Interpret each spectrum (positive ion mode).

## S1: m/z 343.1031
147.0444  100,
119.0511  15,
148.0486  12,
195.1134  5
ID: C15H19O9+; most likely C15H18O9 as [M+H]+. No structure assigned. Estimated probability 0.99. tR 1.8 min.
Annotated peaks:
m/z 147.0444 C9H7O2+
m/z 119.0511 C8H7O+

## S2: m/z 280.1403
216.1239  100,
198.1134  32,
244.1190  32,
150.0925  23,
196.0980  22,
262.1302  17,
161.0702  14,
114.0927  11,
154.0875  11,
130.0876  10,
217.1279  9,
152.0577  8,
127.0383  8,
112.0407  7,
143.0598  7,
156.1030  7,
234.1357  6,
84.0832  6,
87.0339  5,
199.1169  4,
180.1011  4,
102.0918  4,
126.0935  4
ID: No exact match. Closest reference: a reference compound, CC(C)(C)C(N)C(=O)OCC(=O)C(O)C(O)C(O)CO ([M+H]+ 294.1547), shifted by -14.0157 (-CH2). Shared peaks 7, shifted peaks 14. Formula C11H21NO7, [M+H]+. The scaffold is a hypothesis. tR 0.3 min.
Annotated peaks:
m/z 262.1302 C11H20NO6+ loss of H2O
m/z 244.1190 C11H18NO5+ loss of 2 H2O
m/z 234.1357 C10H20NO5+ loss of CH2O2
m/z 216.1239 C10H18NO4+ loss of CH2O2 + H2O
m/z 198.1134 C10H16NO3+ loss of CH6O4
m/z 196.0980 C10H14NO3+ loss of CH8O4
m/z 156.1030 C8H14NO2+
m/z 154.0875 C8H12NO2+
m/z 150.0925 C9H12NO+
m/z 130.0876 C6H12NO2+
m/z 114.0927 C6H12NO+
m/z 102.0918 C5H12NO+

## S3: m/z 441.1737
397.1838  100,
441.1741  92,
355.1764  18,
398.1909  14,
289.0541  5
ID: C19H30NaO10+; most likely C19H30O10 as [M+Na]+. No structure assigned. Estimated probability 0.92. tR 4.0 min.
Annotated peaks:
m/z 441.1741 C19H30NaO10+ (precursor)
m/z 397.1838 C18H30NaO8+ loss of CO2
m/z 355.1764 C16H28NaO7+ loss of C3H2O3
m/z 289.0541 C9H14NaO9+

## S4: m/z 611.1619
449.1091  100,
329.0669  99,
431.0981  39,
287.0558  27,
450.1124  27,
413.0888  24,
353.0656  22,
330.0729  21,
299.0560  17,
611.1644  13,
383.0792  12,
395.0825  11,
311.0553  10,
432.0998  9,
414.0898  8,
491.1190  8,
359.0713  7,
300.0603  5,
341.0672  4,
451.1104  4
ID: [M+H]+ of C27H30O16; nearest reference O=c1cc(-c2ccc(O)c(O)c2)oc2c(C3OC(CO)C(O)C(O)C3OC3OC(CO)C(O)C(O)C3O)c(O)cc(O)c12, or a close isomer. Could also be Meloside L (O=c1cc(-c2ccc(O)c(O)c2)oc2cc(O)c(C3OC(CO)C(O)C(O)C3OC3OC(CO)C(O)C(O)C3O)c(O)c12). Class: Flavonoids. tR 3.5 min.
Annotated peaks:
m/z 611.1644 C27H31O16+ (precursor)
m/z 491.1190 C23H23O12+
m/z 449.1091 C21H21O11+
m/z 431.0981 C21H19O10+
m/z 413.0888 C21H17O9+
m/z 383.0792 C20H15O8+
m/z 353.0656 C19H13O7+
m/z 329.0669 C17H13O7+
m/z 311.0553 C17H11O6+
m/z 299.0560 C16H11O6+
m/z 287.0558 C15H11O6+

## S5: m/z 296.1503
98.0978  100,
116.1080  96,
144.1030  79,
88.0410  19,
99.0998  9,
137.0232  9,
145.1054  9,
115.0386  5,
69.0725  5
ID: C15H22NO5+; most likely C15H21NO5 as [M+H]+. No structure assigned. Estimated probability 0.92. tR 2.2 min.
Annotated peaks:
m/z 144.1030 C7H14NO2+
m/z 137.0232 C7H5O3+
m/z 116.1080 C6H14NO+
m/z 115.0386 C5H7O3+
m/z 98.0978 C6H12N+
m/z 88.0410 C3H6NO2+

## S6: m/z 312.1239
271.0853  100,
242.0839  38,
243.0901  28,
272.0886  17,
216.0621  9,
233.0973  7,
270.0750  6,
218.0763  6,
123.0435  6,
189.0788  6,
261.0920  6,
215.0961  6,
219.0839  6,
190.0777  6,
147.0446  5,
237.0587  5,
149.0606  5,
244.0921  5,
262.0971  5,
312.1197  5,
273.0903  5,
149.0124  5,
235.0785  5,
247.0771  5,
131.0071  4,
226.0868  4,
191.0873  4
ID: Composition C18H18NO4+; not identified further. Estimated probability 1.00. tR 4.6 min.
Annotated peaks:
m/z 247.0771 C17H11O2+ loss of CH7NO2
m/z 242.0839 C14H12NO3+ loss of C4H6O
m/z 235.0785 C16H11O2+ loss of C2H7NO2
m/z 233.0973 C17H13O+ loss of CH5NO3
m/z 226.0868 C14H12NO2+ loss of C4H6O2
m/z 219.0839 C16H11O+ loss of C2H7NO3
m/z 191.0873 C15H11+
m/z 149.0606 C9H9O2+
m/z 147.0446 C9H7O2+

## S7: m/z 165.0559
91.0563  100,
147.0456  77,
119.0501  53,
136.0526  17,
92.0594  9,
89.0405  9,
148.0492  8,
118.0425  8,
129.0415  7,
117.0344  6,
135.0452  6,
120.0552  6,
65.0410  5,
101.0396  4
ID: Composition C9H9O3+; not identified further. Class: Cinnamic acids and derivatives. Estimated probability 1.00. tR 2.9 min.
Annotated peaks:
m/z 147.0456 C9H7O2+ loss of H2O
m/z 135.0452 C8H7O2+ loss of CH2O
m/z 119.0501 C8H7O+ loss of CH2O2
m/z 117.0344 C8H5O+ loss of CH4O2
m/z 101.0396 C8H5+ loss of CH2O2 + H2O
m/z 91.0563 C7H7+ loss of C2H2O3
m/z 89.0405 C7H5+ loss of C2H4O3

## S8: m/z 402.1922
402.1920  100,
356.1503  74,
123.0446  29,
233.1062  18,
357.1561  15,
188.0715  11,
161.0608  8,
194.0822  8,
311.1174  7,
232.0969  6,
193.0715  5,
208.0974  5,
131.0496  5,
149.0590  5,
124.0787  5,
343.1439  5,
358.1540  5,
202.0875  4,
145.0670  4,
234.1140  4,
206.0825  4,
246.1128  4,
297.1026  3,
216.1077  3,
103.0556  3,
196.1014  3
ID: C22H28NO6+; most likely C22H27NO6 as [M+H]+. No structure assigned. Estimated probability 0.92. tR 3.5 min.
Annotated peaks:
m/z 402.1920 C22H28NO6+ (precursor)
m/z 356.1503 C20H22NO5+ loss of C2H6O
m/z 246.1128 C14H16NO3+
m/z 234.1140 C13H16NO3+
m/z 208.0974 C11H14NO3+
m/z 206.0825 C11H12NO3+
m/z 202.0875 C12H12NO2+
m/z 194.0822 C10H12NO3+
m/z 193.0715 C7H13O6+
m/z 188.0715 C11H10NO2+
m/z 161.0608 C10H9O2+
m/z 145.0670 C10H9O+
m/z 131.0496 C9H7O+
m/z 123.0446 C7H7O2+
m/z 103.0556 C8H7+

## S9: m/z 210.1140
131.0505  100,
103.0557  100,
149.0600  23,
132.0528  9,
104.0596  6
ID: Composition C11H16NO3+; not identified further. Estimated probability 0.99. tR 0.4 min.
Annotated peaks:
m/z 149.0600 C9H9O2+ loss of C2H7NO
m/z 131.0505 C9H7O+ loss of C2H9NO2
m/z 103.0557 C8H7+
Ranked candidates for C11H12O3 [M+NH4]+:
12% 1-hydroxyethyl (E)-3-phenylprop-2-enoate, CC(O)OC(=O)C=Cc1ccccc1
88% none of these

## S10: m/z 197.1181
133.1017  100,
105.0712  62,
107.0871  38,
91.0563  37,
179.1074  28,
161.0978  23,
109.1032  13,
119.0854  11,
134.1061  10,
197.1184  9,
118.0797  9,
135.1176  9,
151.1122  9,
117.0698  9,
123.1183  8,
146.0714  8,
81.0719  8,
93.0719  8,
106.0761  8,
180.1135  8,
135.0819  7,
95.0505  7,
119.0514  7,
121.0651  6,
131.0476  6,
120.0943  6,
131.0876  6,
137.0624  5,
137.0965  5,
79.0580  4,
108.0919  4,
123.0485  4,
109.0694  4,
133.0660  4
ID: Putatively Loliolide (C11H16O3, [M+H]+): CC1(C)CC(O)CC2(C)OC(=O)C=C12. (Organoheterocyclic compounds / Benzofurans). tR 3.7 min.
Annotated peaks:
m/z 197.1184 C11H17O3+ (precursor)
m/z 179.1074 C11H15O2+ loss of H2O
m/z 161.0978 C11H13O+ loss of 2 H2O
m/z 151.1122 C10H15O+ loss of CH2O2
m/z 137.0965 C9H13O+ loss of C2H4O2
m/z 135.1176 C10H15+ loss of CH2O3
m/z 135.0819 C9H11O+ loss of C2H6O2
m/z 133.1017 C10H13+ loss of CH2O2 + H2O
m/z 133.0660 C9H9O+ loss of C2H8O2
m/z 131.0876 C10H11+ loss of CH6O3
m/z 123.1183 C9H15+ loss of C2H2O3
m/z 121.0651 C8H9O+ loss of C3H8O2
m/z 119.0854 C9H11+ loss of C2H6O3
m/z 117.0698 C9H9+ loss of C2H8O3
m/z 109.1032 C8H13+ loss of C3H4O3
m/z 107.0871 C8H11+ loss of C3H6O3
m/z 105.0712 C8H9+ loss of C3H8O3
m/z 95.0505 C6H7O+
m/z 93.0719 C7H9+
m/z 91.0563 C7H7+
m/z 81.0719 C6H9+

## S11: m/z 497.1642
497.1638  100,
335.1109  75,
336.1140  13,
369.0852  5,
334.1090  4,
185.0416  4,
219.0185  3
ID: Putatively 4-Allyl-o-phenylenebis(beta-D-glucopyranoside) (C21H30O12, [M+Na]+): C=CCc1ccc(OC2OC(CO)C(O)C(O)C2O)c(OC2OC(CO)C(O)C(O)C2O)c1 A positional isomer or stereoisomer could give the same spectrum. Class: Organic oxygen compounds / Organooxygen compounds. tR 3.4 min.
Annotated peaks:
m/z 497.1638 C21H30NaO12+ (precursor)
m/z 335.1109 C15H20NaO7+

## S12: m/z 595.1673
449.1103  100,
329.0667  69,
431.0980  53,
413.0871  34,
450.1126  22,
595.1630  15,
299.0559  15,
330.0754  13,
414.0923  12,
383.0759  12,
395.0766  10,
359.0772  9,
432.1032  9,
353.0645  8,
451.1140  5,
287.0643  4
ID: Composition C27H31O15+; not identified further. Class: Flavonoids. Estimated probability 1.00. tR 3.6 min.
Annotated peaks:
m/z 449.1103 C21H21O11+
m/z 431.0980 C21H19O10+
m/z 413.0871 C21H17O9+
m/z 359.0772 C18H15O8+
m/z 329.0667 C17H13O7+
m/z 299.0559 C16H11O6+
m/z 287.0643 C8H15O11+

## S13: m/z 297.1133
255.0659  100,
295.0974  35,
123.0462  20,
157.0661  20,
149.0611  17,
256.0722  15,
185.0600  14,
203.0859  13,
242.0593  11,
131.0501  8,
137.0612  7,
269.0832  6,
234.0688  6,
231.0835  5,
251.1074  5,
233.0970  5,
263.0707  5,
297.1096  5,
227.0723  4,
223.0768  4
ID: Composition C18H17O4+; not identified further. Estimated probability 0.99. tR 3.8 min.
Annotated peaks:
m/z 269.0832 C16H13O4+ loss of C2H4
m/z 263.0707 C17H11O3+ loss of CH6O
m/z 255.0659 C15H11O4+ loss of C3H6
m/z 251.1074 C17H15O2+ loss of CH2O2
m/z 233.0970 C17H13O+ loss of CH2O2 + H2O
m/z 231.0835 C17H11O+ loss of CH6O3
m/z 227.0723 C14H11O3+ loss of C4H6O
m/z 223.0768 C15H11O2+ loss of C3H6O2
m/z 203.0859 C16H11+ loss of C2H6O4
m/z 185.0600 C12H9O2+
m/z 157.0661 C11H9O+
m/z 149.0611 C9H9O2+
m/z 137.0612 C8H9O2+
m/z 131.0501 C9H7O+
m/z 123.0462 C7H7O2+

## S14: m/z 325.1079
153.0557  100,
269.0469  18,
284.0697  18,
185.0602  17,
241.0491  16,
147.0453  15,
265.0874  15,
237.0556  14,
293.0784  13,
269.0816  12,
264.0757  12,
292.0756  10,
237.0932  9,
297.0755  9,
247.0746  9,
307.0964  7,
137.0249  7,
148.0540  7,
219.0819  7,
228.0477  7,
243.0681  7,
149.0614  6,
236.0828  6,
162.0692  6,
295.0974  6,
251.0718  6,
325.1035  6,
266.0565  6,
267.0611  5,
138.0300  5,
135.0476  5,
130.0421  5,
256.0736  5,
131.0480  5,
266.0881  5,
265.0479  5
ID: Composition C19H17O5+; not identified further. Estimated probability 0.94. tR 4.5 min.
Annotated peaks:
m/z 295.0974 C18H15O4+ loss of CH2O
m/z 269.0816 C16H13O4+ loss of C3H4O
m/z 269.0469 C15H9O5+ loss of C4H8
m/z 265.0874 C17H13O3+ loss of C2H4O2
m/z 251.0718 C16H11O3+ loss of C3H6O2
m/z 243.0681 C14H11O4+ loss of C5H6O
m/z 237.0932 C16H13O2+ loss of C3H4O3
m/z 237.0556 C15H9O3+ loss of C4H8O2
m/z 219.0819 C16H11O+
m/z 185.0602 C12H9O2+
m/z 153.0557 C8H9O3+
m/z 149.0614 C9H9O2+
m/z 147.0453 C9H7O2+
m/z 137.0249 C7H5O3+

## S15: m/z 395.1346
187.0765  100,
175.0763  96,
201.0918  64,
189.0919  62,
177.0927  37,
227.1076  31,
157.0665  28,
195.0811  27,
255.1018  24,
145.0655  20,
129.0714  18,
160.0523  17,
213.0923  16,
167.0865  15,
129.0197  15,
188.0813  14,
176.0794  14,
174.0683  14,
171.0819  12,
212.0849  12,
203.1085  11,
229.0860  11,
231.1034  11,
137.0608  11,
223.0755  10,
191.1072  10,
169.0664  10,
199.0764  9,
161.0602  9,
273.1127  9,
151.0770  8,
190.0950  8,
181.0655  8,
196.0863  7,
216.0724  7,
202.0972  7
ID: Composition C19H23O9+; not identified further. Estimated probability 0.98. tR 4.4 min.
Annotated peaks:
m/z 273.1127 C16H17O4+
m/z 255.1018 C16H15O3+
m/z 231.1034 C14H15O3+
m/z 229.0860 C14H13O3+
m/z 227.1076 C15H15O2+
m/z 213.0923 C14H13O2+
m/z 203.1085 C13H15O2+
m/z 201.0918 C13H13O2+
m/z 199.0764 C13H11O2+
m/z 195.0811 C14H11O+
m/z 191.1072 C12H15O2+
m/z 189.0919 C12H13O2+
m/z 187.0765 C12H11O2+
m/z 181.0655 C13H9O+
m/z 177.0927 C11H13O2+
m/z 175.0763 C11H11O2+
m/z 171.0819 C12H11O+
m/z 169.0664 C12H9O+
m/z 167.0865 C13H11+
m/z 161.0602 C10H9O2+
m/z 157.0665 C11H9O+
m/z 151.0770 C9H11O2+
m/z 145.0655 C10H9O+
m/z 137.0608 C8H9O2+
m/z 129.0714 C10H9+
m/z 129.0197 C5H5O4+

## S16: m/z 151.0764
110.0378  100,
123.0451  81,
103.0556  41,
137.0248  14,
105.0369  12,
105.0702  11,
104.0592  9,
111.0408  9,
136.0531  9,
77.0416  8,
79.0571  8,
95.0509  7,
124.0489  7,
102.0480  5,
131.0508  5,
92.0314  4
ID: C9H11O2+; most likely C9H10O2 as [M+H]+. No structure assigned. Class: Phenols. Estimated probability 0.97. tR 4.3 min.
Annotated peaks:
m/z 123.0451 C7H7O2+ loss of C2H4
m/z 105.0702 C8H9+ loss of CH2O2
m/z 103.0556 C8H7+ loss of CH4O2
m/z 95.0509 C6H7O+ loss of C3H4O
Ranked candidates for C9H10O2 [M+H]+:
17% 4-Allylpyrocatechol, C=CCc1ccc(O)c(O)c1
83% none of these

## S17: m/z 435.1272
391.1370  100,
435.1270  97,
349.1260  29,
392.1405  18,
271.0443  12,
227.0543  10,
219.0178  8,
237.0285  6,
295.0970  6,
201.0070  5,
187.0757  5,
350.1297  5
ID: C19H24NaO10+; most likely C19H24O10 as [M+Na]+. No structure assigned. Estimated probability 0.98. tR 4.4 min.
Annotated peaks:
m/z 435.1270 C19H24NaO10+ (precursor)
m/z 391.1370 C18H24NaO8+ loss of CO2
m/z 349.1260 C16H22NaO7+ loss of C3H2O3
m/z 271.0443 C9H12NaO8+
m/z 227.0543 C8H12NaO6+
Ranked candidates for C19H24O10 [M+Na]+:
34% C=CCc1ccc(OC2OC(COC(=O)CC(=O)O)C(O)C(O)C2O)c(OC)c1
66% none of these

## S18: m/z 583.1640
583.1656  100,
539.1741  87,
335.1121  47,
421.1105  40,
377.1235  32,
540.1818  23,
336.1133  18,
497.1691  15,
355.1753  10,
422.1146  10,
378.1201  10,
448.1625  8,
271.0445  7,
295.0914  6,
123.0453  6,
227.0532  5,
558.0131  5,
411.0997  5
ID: C24H32NaO15+; most likely C24H32O15 as [M+Na]+. No structure assigned. Class: Organooxygen compounds. Estimated probability 0.92. tR 3.8 min.
Annotated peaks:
m/z 583.1656 C24H32NaO15+ (precursor)
m/z 539.1741 C23H32NaO13+ loss of CO2
m/z 421.1105 C18H22NaO10+
m/z 411.0997 C18H19O11+
m/z 335.1121 C15H20NaO7+
m/z 271.0445 C9H12NaO8+
m/z 123.0453 C7H7O2+

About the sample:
Source given for the study: food metagenome
Instrument: maXis
Setting: solid material, frozen
Method: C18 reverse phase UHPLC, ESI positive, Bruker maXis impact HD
Food category: food_source_plant
Material: Betel_nut_leaf
Extract: ethanol-water (19:1)
Title: GFOP - Food - Beverage - Data set 1
MassIVE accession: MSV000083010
